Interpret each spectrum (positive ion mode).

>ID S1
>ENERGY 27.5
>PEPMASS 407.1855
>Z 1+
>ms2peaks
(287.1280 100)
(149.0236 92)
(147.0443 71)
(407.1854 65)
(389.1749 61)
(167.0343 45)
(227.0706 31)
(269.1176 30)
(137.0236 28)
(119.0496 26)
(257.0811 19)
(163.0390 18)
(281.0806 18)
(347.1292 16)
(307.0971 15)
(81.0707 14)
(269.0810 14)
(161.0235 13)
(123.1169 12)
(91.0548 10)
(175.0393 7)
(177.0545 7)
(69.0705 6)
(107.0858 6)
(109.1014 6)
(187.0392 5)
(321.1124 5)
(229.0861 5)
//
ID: Composition C25H27O5+; not identified further. Confidence 1.00.
Peak assignments: 69.0705 C5H9+; 81.0707 C6H9+; 91.0548 C7H7+; 107.0858 C8H11+; 109.1014 C8H13+; 119.0496 C8H7O+; 123.1169 C9H15+; 137.0236 C7H5O3+; 147.0443 C9H7O2+; 149.0236 C8H5O3+; 161.0235 C9H5O3+; 163.0390 C9H7O3+; 167.0343 C8H7O4+; 175.0393 C10H7O3+; 177.0545 C10H9O3+; 187.0392 C11H7O3+; 227.0706 C14H11O3+; 229.0861 C14H13O3+; 257.0811 C15H13O4+; 269.0810 C16H13O4+; 269.1176 C17H17O3+; 281.0806 C17H13O4+; 287.1280 C17H19O4+; 307.0971 C19H15O4+; 321.1124 C20H17O4+ (loss of C5H10O); 347.1292 C22H19O4+ (loss of C3H8O); 389.1749 C25H25O4+ (loss of H2O); 407.1854 C25H27O5+ precursor

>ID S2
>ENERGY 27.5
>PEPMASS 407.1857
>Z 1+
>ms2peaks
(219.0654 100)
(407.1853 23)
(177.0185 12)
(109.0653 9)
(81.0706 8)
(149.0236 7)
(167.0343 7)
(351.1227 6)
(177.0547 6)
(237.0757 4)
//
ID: Ion C25H27O5+, likely [M+H]+ of C25H26O5; structure open. Confidence 0.90.
Peak assignments: 81.0706 C6H9+; 109.0653 C7H9O+; 149.0236 C8H5O3+; 167.0343 C8H7O4+; 177.0185 C9H5O4+; 177.0547 C10H9O3+; 219.0654 C12H11O4+; 237.0757 C12H13O5+; 351.1227 C21H19O5+ (loss of C4H8); 407.1853 C25H27O5+ precursor
Ranked candidates for C25H26O5 [M+H]+: CC(C)=CCc1cccc(C2CC(=O)c3c(O)cc4c(c3O2)C=CC(C)(C)O4)c1O 0.08; CC(C)=CCc1cc(C2CC(=O)c3c(O)cc4c(c3O2)C=CC(C)(C)O4)ccc1O 0.05; something else 0.87

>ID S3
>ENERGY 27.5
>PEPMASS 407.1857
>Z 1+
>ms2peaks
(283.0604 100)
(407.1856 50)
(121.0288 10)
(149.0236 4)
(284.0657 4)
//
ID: Ion C25H27O5+, likely [M+H]+ of C25H26O5; structure open. Confidence 0.74.
Peak assignments: 121.0288 C7H5O2+; 149.0236 C8H5O3+; 283.0604 C16H11O5+; 407.1856 C25H27O5+ precursor

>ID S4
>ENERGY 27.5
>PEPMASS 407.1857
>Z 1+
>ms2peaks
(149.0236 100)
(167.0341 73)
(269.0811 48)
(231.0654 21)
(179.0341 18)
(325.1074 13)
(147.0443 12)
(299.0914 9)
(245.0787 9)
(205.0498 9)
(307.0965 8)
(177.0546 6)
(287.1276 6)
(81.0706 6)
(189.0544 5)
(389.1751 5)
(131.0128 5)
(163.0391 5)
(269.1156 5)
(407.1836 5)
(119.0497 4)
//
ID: Composition C25H27O5+; not identified further. Confidence 1.00.
Peak assignments: 81.0706 C6H9+; 119.0497 C8H7O+; 147.0443 C9H7O2+; 149.0236 C8H5O3+; 163.0391 C9H7O3+; 167.0341 C8H7O4+; 177.0546 C10H9O3+; 179.0341 C9H7O4+; 189.0544 C11H9O3+; 205.0498 C11H9O4+; 231.0654 C13H11O4+; 269.0811 C16H13O4+; 287.1276 C17H19O4+; 299.0914 C17H15O5+; 307.0965 C19H15O4+; 325.1074 C19H17O5+ (loss of C6H10); 389.1751 C25H25O4+ (loss of H2O); 407.1836 C25H27O5+ precursor

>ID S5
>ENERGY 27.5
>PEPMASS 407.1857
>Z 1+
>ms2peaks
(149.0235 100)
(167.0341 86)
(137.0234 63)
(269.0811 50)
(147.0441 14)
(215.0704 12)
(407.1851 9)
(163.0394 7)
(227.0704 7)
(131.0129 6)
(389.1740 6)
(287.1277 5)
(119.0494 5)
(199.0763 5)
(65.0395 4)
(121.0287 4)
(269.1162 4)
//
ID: Composition C25H27O5+; not identified further. Confidence 1.00.
Peak assignments: 65.0395 C5H5+; 119.0494 C8H7O+; 121.0287 C7H5O2+; 137.0234 C7H5O3+; 147.0441 C9H7O2+; 149.0235 C8H5O3+; 163.0394 C9H7O3+; 167.0341 C8H7O4+; 199.0763 C13H11O2+; 215.0704 C13H11O3+; 227.0704 C14H11O3+; 269.0811 C16H13O4+; 287.1277 C17H19O4+; 407.1851 C25H27O5+ precursor

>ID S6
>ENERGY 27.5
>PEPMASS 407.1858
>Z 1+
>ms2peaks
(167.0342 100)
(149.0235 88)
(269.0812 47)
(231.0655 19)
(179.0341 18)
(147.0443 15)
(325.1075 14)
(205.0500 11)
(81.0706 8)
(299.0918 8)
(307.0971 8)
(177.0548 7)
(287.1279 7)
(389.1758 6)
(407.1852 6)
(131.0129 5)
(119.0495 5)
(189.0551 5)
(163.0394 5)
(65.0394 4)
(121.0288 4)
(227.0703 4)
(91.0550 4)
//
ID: Composition C25H27O5+; not identified further. Confidence 1.00.
Peak assignments: 65.0394 C5H5+; 81.0706 C6H9+; 91.0550 C7H7+; 119.0495 C8H7O+; 121.0288 C7H5O2+; 147.0443 C9H7O2+; 149.0235 C8H5O3+; 163.0394 C9H7O3+; 167.0342 C8H7O4+; 177.0548 C10H9O3+; 179.0341 C9H7O4+; 189.0551 C11H9O3+; 205.0500 C11H9O4+; 227.0703 C14H11O3+; 231.0655 C13H11O4+; 269.0812 C16H13O4+; 287.1279 C17H19O4+; 299.0918 C17H15O5+; 307.0971 C19H15O4+; 325.1075 C19H17O5+ (loss of C6H10); 389.1758 C25H25O4+ (loss of H2O); 407.1852 C25H27O5+ precursor

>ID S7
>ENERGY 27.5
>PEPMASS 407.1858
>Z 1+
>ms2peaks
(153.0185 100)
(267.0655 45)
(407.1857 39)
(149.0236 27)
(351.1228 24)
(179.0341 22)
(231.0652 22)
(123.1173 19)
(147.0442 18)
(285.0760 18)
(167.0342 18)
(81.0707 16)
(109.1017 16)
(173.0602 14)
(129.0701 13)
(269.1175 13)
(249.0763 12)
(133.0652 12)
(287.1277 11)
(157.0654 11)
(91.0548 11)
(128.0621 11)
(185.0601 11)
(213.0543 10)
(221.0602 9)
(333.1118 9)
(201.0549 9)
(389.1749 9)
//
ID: Ion C25H27O5+, likely [M+H]+ of C25H26O5; structure open. Class: Flavonoids. Confidence 0.83.
Peak assignments: 81.0707 C6H9+; 91.0548 C7H7+; 109.1017 C8H13+; 123.1173 C9H15+; 128.0621 C10H8+•; 129.0701 C10H9+; 133.0652 C9H9O+; 147.0442 C9H7O2+; 149.0236 C8H5O3+; 153.0185 C7H5O4+; 157.0654 C11H9O+; 167.0342 C8H7O4+; 173.0602 C11H9O2+; 179.0341 C9H7O4+; 185.0601 C12H9O2+; 201.0549 C12H9O3+; 213.0543 C13H9O3+; 221.0602 C15H9O2+; 231.0652 C13H11O4+; 249.0763 C13H13O5+; 267.0655 C16H11O4+; 269.1175 C17H17O3+; 285.0760 C16H13O5+; 287.1277 C17H19O4+; 333.1118 C21H17O4+ (loss of C4H10O); 351.1228 C21H19O5+ (loss of C4H8); 389.1749 C25H25O4+ (loss of H2O); 407.1857 C25H27O5+ precursor

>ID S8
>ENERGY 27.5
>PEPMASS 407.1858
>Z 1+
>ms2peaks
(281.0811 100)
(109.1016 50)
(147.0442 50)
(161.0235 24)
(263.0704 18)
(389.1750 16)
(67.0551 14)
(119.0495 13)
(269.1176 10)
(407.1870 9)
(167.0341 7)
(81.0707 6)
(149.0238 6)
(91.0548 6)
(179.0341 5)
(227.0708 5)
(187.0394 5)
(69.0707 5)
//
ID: Composition C25H27O5+; not identified further. Confidence 1.00.
Peak assignments: 67.0551 C5H7+; 69.0707 C5H9+; 81.0707 C6H9+; 91.0548 C7H7+; 109.1016 C8H13+; 119.0495 C8H7O+; 147.0442 C9H7O2+; 149.0238 C8H5O3+; 161.0235 C9H5O3+; 167.0341 C8H7O4+; 179.0341 C9H7O4+; 187.0394 C11H7O3+; 227.0708 C14H11O3+; 263.0704 C17H11O3+; 269.1176 C17H17O3+; 281.0811 C17H13O4+; 389.1750 C25H25O4+ (loss of H2O); 407.1870 C25H27O5+ precursor

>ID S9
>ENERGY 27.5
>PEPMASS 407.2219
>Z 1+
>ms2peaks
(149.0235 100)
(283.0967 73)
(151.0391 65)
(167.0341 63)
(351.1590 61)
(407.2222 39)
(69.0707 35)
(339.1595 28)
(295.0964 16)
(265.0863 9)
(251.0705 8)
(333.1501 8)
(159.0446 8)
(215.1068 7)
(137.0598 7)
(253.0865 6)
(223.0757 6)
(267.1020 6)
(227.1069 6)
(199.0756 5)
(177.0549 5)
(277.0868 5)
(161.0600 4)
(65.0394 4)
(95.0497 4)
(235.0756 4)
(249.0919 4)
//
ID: Ion C26H31O4+, likely [M+H]+ of C26H30O4; structure open. Confidence 0.99.
Peak assignments: 65.0394 C5H5+; 69.0707 C5H9+; 95.0497 C6H7O+; 137.0598 C8H9O2+; 149.0235 C8H5O3+; 151.0391 C8H7O3+; 159.0446 C10H7O2+; 161.0600 C10H9O2+; 167.0341 C8H7O4+; 177.0549 C10H9O3+; 199.0756 C13H11O2+; 215.1068 C14H15O2+; 223.0757 C15H11O2+; 227.1069 C15H15O2+; 235.0756 C16H11O2+; 249.0919 C17H13O2+; 251.0705 C16H11O3+; 253.0865 C16H13O3+; 265.0863 C17H13O3+; 267.1020 C17H15O3+; 277.0868 C18H13O3+; 283.0967 C17H15O4+; 295.0964 C18H15O4+; 333.1501 C22H21O3+ (loss of C4H10O); 339.1595 C21H23O4+ (loss of C5H8); 351.1590 C22H23O4+ (loss of C4H8); 407.2222 C26H31O4+ precursor
Ranked candidates for C26H30O4 [M+H]+: COc1ccc(C2CC(=O)c3ccc(O)c(CC=C(C)C)c3O2)cc1CC=C(C)C (in silico) 0.08; COc1ccc(C2CC(=O)c3cc(CC=C(C)C)c(O)cc3O2)cc1CC=C(C)C (in silico) 0.05; something else 0.87

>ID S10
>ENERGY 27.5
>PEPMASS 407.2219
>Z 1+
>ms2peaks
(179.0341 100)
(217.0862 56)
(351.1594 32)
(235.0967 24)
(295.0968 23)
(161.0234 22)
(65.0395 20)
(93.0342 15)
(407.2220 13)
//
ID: Ion C26H31O4+, likely [M+H]+ of C26H30O4; structure open. Class: Linear 1,3-diarylpropanoids. Confidence 0.97.
Peak assignments: 65.0395 C5H5+; 93.0342 C6H5O+; 161.0234 C9H5O3+; 179.0341 C9H7O4+; 217.0862 C13H13O3+; 235.0967 C13H15O4+; 295.0968 C18H15O4+; 351.1594 C22H23O4+ (loss of C4H8); 407.2220 C26H31O4+ precursor
Ranked candidates for C26H30O4 [M+H]+: COc1ccc(C=CC(=O)c2cc(CC=C(C)C)c(O)c(CC=C(C)C)c2O)cc1 (in silico) 0.20; something else 0.80

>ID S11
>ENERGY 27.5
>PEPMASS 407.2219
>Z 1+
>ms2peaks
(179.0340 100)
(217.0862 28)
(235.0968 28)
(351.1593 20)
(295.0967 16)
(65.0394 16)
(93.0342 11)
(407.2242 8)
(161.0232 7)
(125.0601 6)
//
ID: Ion C26H31O4+, likely [M+H]+ of C26H30O4; structure open. Class: Linear 1,3-diarylpropanoids. Confidence 0.97.
Peak assignments: 65.0394 C5H5+; 93.0342 C6H5O+; 125.0601 C7H9O2+; 161.0232 C9H5O3+; 179.0340 C9H7O4+; 217.0862 C13H13O3+; 235.0968 C13H15O4+; 295.0967 C18H15O4+; 351.1593 C22H23O4+ (loss of C4H8); 407.2242 C26H31O4+ precursor
Ranked candidates for C26H30O4 [M+H]+: COc1ccc(C=CC(=O)c2cc(CC=C(C)C)c(O)c(CC=C(C)C)c2O)cc1 (in silico) 0.20; something else 0.80

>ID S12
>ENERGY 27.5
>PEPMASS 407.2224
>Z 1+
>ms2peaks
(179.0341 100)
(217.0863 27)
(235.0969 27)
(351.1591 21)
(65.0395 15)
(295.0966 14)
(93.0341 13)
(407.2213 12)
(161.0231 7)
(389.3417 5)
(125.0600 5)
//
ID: Ion C26H31O4+, likely [M+H]+ of C26H30O4; structure open. Class: Linear 1,3-diarylpropanoids. Confidence 0.96.
Peak assignments: 65.0395 C5H5+; 93.0341 C6H5O+; 125.0600 C7H9O2+; 161.0231 C9H5O3+; 179.0341 C9H7O4+; 217.0863 C13H13O3+; 235.0969 C13H15O4+; 295.0966 C18H15O4+; 351.1591 C22H23O4+ (loss of C4H8); 407.2213 C26H31O4+ precursor
Ranked candidates for C26H30O4 [M+H]+: COc1ccc(C=CC(=O)c2cc(CC=C(C)C)c(O)c(CC=C(C)C)c2O)cc1 (in silico) 0.20; something else 0.80

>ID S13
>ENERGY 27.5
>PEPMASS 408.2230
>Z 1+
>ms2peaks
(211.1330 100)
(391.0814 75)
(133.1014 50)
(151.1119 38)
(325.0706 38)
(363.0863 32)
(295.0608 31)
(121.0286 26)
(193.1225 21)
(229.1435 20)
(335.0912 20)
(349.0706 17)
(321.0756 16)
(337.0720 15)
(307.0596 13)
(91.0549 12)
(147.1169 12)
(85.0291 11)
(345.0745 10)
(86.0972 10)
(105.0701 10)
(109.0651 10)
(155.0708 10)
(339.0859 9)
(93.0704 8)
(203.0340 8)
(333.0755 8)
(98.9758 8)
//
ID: Ion C18H34NO9+, likely [M+NH4]+ of C18H30O9; structure open. Confidence 0.99.
Peak assignments: 85.0291 C4H5O2+; 91.0549 C7H7+; 93.0704 C7H9+; 105.0701 C8H9+; 109.0651 C7H9O+; 121.0286 C7H5O2+; 133.1014 C10H13+; 147.1169 C11H15+; 151.1119 C10H15O+; 155.0708 C8H11O3+; 193.1225 C12H17O2+; 203.0340 C11H7O4+; 211.1330 C12H19O3+; 229.1435 C12H21O4+

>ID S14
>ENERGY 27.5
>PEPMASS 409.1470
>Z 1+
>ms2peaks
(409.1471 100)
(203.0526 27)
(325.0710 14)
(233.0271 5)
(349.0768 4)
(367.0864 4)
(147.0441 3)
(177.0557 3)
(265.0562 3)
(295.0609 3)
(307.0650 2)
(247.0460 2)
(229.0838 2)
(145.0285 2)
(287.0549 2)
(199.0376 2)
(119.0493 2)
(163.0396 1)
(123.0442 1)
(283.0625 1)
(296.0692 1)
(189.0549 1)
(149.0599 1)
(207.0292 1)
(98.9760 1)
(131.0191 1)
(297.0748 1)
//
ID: Ion C18H26NaO9+, likely [M+Na]+ of C18H26O9; structure open. Confidence 0.94.
Peak assignments: 119.0493 C8H7O+; 123.0442 C7H7O2+; 145.0285 C9H5O2+; 147.0441 C9H7O2+; 149.0599 C9H9O2+; 163.0396 C9H7O3+; 177.0557 C10H9O3+; 189.0549 C11H9O3+; 199.0376 C10H8NaO3+; 203.0526 C6H12NaO6+; 207.0292 C10H7O5+; 229.0838 C12H14NaO3+; 233.0271 C6H10NaO8+; 247.0460 C9H11O8+; 265.0562 C9H13O9+; 409.1471 C18H26NaO9+ precursor

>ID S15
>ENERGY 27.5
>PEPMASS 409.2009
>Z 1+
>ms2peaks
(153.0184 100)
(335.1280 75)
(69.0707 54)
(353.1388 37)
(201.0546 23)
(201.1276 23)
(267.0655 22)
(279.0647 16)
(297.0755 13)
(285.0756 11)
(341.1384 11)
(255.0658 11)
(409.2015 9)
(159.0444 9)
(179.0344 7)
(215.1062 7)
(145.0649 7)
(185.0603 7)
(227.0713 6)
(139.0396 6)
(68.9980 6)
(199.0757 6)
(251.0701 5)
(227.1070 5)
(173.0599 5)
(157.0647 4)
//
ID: Ion C25H29O5+, likely [M+H]+ of C25H28O5; structure open. Confidence 0.94.
Peak assignments: 68.9980 C3HO2+; 69.0707 C5H9+; 139.0396 C7H7O3+; 145.0649 C10H9O+; 153.0184 C7H5O4+; 157.0647 C11H9O+; 159.0444 C10H7O2+; 173.0599 C11H9O2+; 179.0344 C9H7O4+; 185.0603 C12H9O2+; 199.0757 C13H11O2+; 201.0546 C12H9O3+; 201.1276 C14H17O+; 215.1062 C14H15O2+; 227.0713 C14H11O3+; 227.1070 C15H15O2+; 251.0701 C16H11O3+; 255.0658 C15H11O4+; 267.0655 C16H11O4+; 279.0647 C17H11O4+; 285.0756 C16H13O5+; 297.0755 C17H13O5+; 335.1280 C21H19O4+ (loss of C4H10O); 341.1384 C20H21O5+ (loss of C5H8); 353.1388 C21H21O5+ (loss of C4H8); 409.2015 C25H29O5+ precursor
Ranked candidates for C25H28O5 [M+H]+: Abyssinone V, CC(C)=CCc1cc(C2CC(=O)c3c(O)cc(O)cc3O2)cc(CC=C(C)C)c1O 0.36; CC(C)=CCc1cc(C2CC(=O)c3c(O)cc(O)cc3O2)cc2c1OC(C)(C)CC2 0.05; something else 0.59

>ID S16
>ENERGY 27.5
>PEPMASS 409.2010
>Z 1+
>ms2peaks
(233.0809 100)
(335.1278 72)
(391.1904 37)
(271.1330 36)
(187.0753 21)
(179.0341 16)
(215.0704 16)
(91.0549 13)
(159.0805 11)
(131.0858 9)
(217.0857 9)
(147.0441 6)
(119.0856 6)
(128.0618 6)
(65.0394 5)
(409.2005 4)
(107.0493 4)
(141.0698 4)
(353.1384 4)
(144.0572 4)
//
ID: Composition C25H29O5+; not identified further. Confidence 0.99.
Peak assignments: 65.0394 C5H5+; 91.0549 C7H7+; 107.0493 C7H7O+; 119.0856 C9H11+; 131.0858 C10H11+; 141.0698 C11H9+; 147.0441 C9H7O2+; 159.0805 C11H11O+; 179.0341 C9H7O4+; 187.0753 C12H11O2+; 215.0704 C13H11O3+; 217.0857 C13H13O3+; 233.0809 C13H13O4+; 271.1330 C17H19O3+; 335.1278 C21H19O4+ (loss of C4H10O); 353.1384 C21H21O5+ (loss of C4H8); 391.1904 C25H27O4+ (loss of H2O); 409.2005 C25H29O5+ precursor

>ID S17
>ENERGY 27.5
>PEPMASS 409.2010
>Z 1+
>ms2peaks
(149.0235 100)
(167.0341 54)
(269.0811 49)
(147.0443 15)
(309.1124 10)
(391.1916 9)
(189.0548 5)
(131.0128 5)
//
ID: Ion C25H29O5+, likely [M+H]+ of C25H28O5; structure open. Confidence 0.94.
Peak assignments: 147.0443 C9H7O2+; 149.0235 C8H5O3+; 167.0341 C8H7O4+; 189.0548 C11H9O3+; 269.0811 C16H13O4+; 309.1124 C19H17O4+; 391.1916 C25H27O4+ (loss of H2O)

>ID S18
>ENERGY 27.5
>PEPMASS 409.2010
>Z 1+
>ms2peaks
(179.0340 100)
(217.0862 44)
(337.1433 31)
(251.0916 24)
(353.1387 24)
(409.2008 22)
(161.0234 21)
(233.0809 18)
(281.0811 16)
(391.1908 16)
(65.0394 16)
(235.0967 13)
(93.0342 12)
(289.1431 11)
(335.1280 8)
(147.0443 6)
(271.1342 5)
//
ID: Composition C25H29O5+; not identified further. Confidence 0.98.
Peak assignments: 65.0394 C5H5+; 93.0342 C6H5O+; 147.0443 C9H7O2+; 161.0234 C9H5O3+; 179.0340 C9H7O4+; 217.0862 C13H13O3+; 233.0809 C13H13O4+; 235.0967 C13H15O4+; 251.0916 C13H15O5+; 271.1342 C17H19O3+; 281.0811 C17H13O4+; 289.1431 C17H21O4+; 335.1280 C21H19O4+ (loss of C4H10O); 337.1433 C21H21O4+ (loss of C4H8O); 353.1387 C21H21O5+ (loss of C4H8); 391.1908 C25H27O4+ (loss of H2O); 409.2008 C25H29O5+ precursor

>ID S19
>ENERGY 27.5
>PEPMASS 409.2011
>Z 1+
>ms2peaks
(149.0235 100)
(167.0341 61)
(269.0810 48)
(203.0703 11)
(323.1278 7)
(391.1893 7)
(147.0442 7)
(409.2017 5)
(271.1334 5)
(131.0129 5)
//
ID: Ion C25H29O5+, likely [M+H]+ of C25H28O5; structure open. Confidence 0.93.
Peak assignments: 147.0442 C9H7O2+; 149.0235 C8H5O3+; 167.0341 C8H7O4+; 203.0703 C12H11O3+; 269.0810 C16H13O4+; 271.1334 C17H19O3+; 323.1278 C20H19O4+ (loss of C5H10O); 409.2017 C25H29O5+ precursor

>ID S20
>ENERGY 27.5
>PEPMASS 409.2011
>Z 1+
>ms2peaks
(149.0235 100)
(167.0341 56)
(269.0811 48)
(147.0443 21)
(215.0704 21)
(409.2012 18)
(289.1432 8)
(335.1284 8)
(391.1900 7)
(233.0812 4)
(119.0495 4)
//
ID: Ion C25H29O5+, likely [M+H]+ of C25H28O5; structure open. Confidence 0.93.
Peak assignments: 119.0495 C8H7O+; 147.0443 C9H7O2+; 149.0235 C8H5O3+; 167.0341 C8H7O4+; 215.0704 C13H11O3+; 233.0812 C13H13O4+; 269.0811 C16H13O4+; 289.1432 C17H21O4+; 335.1284 C21H19O4+ (loss of C4H10O); 391.1900 C25H27O4+ (loss of H2O); 409.2012 C25H29O5+ precursor

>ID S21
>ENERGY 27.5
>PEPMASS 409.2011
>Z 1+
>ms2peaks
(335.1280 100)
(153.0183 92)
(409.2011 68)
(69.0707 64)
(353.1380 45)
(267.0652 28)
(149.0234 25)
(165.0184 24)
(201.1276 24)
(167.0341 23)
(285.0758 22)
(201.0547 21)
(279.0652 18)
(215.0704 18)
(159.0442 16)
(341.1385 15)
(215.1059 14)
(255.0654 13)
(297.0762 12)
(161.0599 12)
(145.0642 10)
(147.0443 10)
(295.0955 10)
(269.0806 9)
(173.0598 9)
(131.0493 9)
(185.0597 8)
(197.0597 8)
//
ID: Ion C25H29O5+, likely [M+H]+ of C25H28O5; structure open. Confidence 0.92.
Peak assignments: 69.0707 C5H9+; 131.0493 C9H7O+; 145.0642 C10H9O+; 147.0443 C9H7O2+; 149.0234 C8H5O3+; 153.0183 C7H5O4+; 159.0442 C10H7O2+; 161.0599 C10H9O2+; 165.0184 C8H5O4+; 167.0341 C8H7O4+; 173.0598 C11H9O2+; 185.0597 C12H9O2+; 197.0597 C13H9O2+; 201.0547 C12H9O3+; 201.1276 C14H17O+; 215.0704 C13H11O3+; 255.0654 C15H11O4+; 267.0652 C16H11O4+; 269.0806 C16H13O4+; 279.0652 C17H11O4+; 285.0758 C16H13O5+; 297.0762 C17H13O5+; 335.1280 C21H19O4+ (loss of C4H10O); 341.1385 C20H21O5+ (loss of C5H8); 353.1380 C21H21O5+ (loss of C4H8); 409.2011 C25H29O5+ precursor
Ranked candidates for C25H28O5 [M+H]+: Abyssinone V, CC(C)=CCc1cc(C2CC(=O)c3c(O)cc(O)cc3O2)cc(CC=C(C)C)c1O 0.36; CC(C)=CCc1cc(C2CC(=O)c3c(O)cc(O)cc3O2)cc2c1OC(C)(C)CC2 0.05; something else 0.59

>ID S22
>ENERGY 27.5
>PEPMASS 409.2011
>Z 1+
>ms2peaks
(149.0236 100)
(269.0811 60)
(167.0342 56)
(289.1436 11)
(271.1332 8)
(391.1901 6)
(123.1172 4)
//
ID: Ion C25H29O5+, likely [M+H]+ of C25H28O5; structure open. Confidence 0.94.
Peak assignments: 123.1172 C9H15+; 149.0236 C8H5O3+; 167.0342 C8H7O4+; 269.0811 C16H13O4+; 271.1332 C17H19O3+; 289.1436 C17H21O4+; 391.1901 C25H27O4+ (loss of H2O)

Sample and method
Organism listed for the study: Rhynchosia volubilis
Mass spectrometer: Q Exactive
Data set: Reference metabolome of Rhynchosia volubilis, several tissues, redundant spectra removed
